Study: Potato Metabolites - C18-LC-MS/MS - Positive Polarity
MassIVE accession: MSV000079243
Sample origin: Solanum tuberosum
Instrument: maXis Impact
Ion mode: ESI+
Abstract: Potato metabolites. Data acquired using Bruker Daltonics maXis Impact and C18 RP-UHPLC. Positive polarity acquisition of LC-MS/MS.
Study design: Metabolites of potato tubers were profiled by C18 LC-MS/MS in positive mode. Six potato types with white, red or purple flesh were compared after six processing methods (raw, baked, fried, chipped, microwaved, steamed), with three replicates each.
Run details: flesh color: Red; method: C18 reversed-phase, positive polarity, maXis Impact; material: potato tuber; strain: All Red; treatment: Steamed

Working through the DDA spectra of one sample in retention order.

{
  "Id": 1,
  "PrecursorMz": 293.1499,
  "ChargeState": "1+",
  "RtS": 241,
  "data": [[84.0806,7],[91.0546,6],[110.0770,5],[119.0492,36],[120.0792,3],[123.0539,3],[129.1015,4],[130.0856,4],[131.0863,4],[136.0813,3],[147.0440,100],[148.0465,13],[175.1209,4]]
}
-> Assigned ions: 147.0440 C9H7O2+, 119.0492 C8H7O+, 91.0546 C7H7+, 84.0806 C5H10N+. Ion C15H21N2O4+, likely [M+H]+ of C15H20N2O4; structure open. Class: Cinnamic acids and derivatives.
Possible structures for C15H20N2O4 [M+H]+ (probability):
NC(CCCCNC(=O)C=Cc1ccc(O)cc1)C(=O)O (in silico) 14%
none of these 86%

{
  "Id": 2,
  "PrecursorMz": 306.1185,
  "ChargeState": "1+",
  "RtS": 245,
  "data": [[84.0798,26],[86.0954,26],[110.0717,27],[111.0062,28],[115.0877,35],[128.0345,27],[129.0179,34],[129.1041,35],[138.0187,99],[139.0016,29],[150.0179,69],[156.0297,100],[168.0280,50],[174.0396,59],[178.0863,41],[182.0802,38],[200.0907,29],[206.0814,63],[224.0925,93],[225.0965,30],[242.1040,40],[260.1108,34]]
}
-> The ion is C12H20NO8+. Class: Carboxylic acids and derivatives.

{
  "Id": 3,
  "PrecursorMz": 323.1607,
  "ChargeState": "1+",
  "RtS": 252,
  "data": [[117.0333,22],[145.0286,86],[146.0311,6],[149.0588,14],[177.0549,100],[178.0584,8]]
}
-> Ion C16H23N2O5+, likely [M+H]+ of C16H22N2O5; structure open. Class: Cinnamic acids and derivatives.
Possible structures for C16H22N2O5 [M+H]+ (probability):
Feruloyl lysine, COc1cc(C=CC(=O)NCCCCC(N)C(=O)O)ccc1O (in silico) 12%
COc1cc(C=CC(=O)NC(CCCCN)C(=O)O)ccc1O (in silico) 3%
none of these 85%

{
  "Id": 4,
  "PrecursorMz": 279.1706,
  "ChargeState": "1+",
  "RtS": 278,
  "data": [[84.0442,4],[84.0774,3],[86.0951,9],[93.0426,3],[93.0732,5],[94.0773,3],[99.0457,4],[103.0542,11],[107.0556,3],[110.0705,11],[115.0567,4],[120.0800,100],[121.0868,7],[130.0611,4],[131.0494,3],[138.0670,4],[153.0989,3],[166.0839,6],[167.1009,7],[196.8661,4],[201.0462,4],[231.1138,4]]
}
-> Ion C15H23N2O3+, likely [M+H]+ of C15H22N2O3; structure open. Class: Carboxylic acids and derivatives.
Possible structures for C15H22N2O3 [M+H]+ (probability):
H-Phe-Leu-OH, CC(C)CC(NC(=O)C(N)Cc1ccccc1)C(=O)O 21%
H-Leu-Phe-OH, CC(C)CC(N)C(=O)NC(Cc1ccccc1)C(=O)O 4%
none of these 75%

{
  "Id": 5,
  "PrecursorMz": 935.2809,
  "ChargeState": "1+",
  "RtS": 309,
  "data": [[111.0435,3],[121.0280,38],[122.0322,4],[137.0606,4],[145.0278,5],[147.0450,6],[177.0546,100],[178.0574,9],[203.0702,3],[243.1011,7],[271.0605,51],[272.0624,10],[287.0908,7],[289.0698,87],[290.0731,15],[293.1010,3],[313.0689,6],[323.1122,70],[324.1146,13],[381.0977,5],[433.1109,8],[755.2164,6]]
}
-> Main product ions: 433.1109 C21H21O10+, 323.1122 C16H19O7+, 289.0698 C15H13O6+, 271.0605 C15H11O5+, 177.0546 C10H9O3+, 121.0280 C7H5O2+. Ion C43H51O23+, likely [M+H]+ of C43H50O23; structure open.
Possible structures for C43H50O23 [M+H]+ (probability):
COc1cc(C=CC(=O)OC2C(C)OC(OCC3OC(OC4=C(c5ccc(O)c(O)c5)OC5=CC(O)C=C(OC6OC(CO)C(O)C(O)C6O)C5=C4)C(O)C(O)C3O)C(O)C2O)ccc1O (in silico) 16%
none of these 84%

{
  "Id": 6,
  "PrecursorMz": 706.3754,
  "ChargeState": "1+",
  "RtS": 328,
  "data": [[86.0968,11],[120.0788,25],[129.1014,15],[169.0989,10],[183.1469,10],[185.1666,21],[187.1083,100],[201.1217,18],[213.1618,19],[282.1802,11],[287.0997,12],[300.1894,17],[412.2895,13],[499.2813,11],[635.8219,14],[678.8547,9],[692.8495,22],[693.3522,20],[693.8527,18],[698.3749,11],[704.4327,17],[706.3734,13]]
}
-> Formula only (level 4): C42H48FN5O4, [M+H]+.

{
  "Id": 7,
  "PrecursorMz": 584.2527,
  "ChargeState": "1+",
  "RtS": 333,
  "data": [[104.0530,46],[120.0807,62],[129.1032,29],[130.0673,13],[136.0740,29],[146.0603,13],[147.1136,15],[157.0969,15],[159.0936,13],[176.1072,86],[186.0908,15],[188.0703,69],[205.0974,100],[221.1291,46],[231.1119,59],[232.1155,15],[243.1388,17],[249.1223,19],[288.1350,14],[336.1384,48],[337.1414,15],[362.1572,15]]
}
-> Assigned ions: 336.1384 C16H22N3O3S+, 231.1119 C13H15N2O2+, 221.1291 C12H17N2O2+, 205.0974 C11H13N2O2+, 188.0703 C11H10NO2+, 176.1072 C11H14NO+. Ion C29H38N5O6S+, likely [M+H]+ of C29H37N5O6S; structure open. Class: Polypeptides.
Possible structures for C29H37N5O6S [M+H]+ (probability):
CSCCC(NC(=O)C(NC(=O)C(N)Cc1ccccc1)C(C)O)C(=O)NC(Cc1c[nH]c2ccccc12)C(=O)O (in silico) 20%
none of these 80%

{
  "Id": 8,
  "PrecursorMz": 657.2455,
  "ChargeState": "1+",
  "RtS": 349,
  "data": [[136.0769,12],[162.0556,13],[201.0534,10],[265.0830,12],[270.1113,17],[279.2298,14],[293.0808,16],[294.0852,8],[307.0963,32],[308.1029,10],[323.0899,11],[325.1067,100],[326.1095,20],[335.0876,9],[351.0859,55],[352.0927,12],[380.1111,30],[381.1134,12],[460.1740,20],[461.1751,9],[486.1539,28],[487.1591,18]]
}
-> Ion C36H37N2O10+, likely [M+H]+ of C36H36N2O10; structure open.
Possible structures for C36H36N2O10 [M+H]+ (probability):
COc1cc(C2Oc3c(OC)cc(C=CC(=O)NCC(O)c4ccc(O)cc4)cc3C2C(=O)NCC(O)c2ccc(O)cc2)ccc1O (in silico) 20%
none of these 80%

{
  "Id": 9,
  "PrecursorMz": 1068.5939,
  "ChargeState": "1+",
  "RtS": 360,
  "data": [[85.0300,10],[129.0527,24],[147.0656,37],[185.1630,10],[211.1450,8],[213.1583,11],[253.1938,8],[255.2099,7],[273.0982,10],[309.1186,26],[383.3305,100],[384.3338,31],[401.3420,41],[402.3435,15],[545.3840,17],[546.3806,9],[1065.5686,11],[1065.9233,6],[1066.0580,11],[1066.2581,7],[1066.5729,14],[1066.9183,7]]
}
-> Ion C51H90NO22+, likely [M+NH4]+ of C51H86O22; structure open. Class: Steroids and steroid derivatives.

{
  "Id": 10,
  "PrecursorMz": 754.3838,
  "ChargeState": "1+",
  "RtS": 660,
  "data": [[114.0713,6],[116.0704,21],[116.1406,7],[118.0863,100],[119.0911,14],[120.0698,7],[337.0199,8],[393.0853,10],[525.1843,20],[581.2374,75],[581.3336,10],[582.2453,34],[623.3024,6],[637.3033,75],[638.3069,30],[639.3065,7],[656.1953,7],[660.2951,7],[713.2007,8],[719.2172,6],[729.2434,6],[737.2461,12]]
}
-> Assigned ions: 118.0863 C5H12NO2+, 116.0704 C5H10NO2+, 114.0713 C6H9FN+. Best formula C40H48FN9O5 as [M+H]+; not identified further.
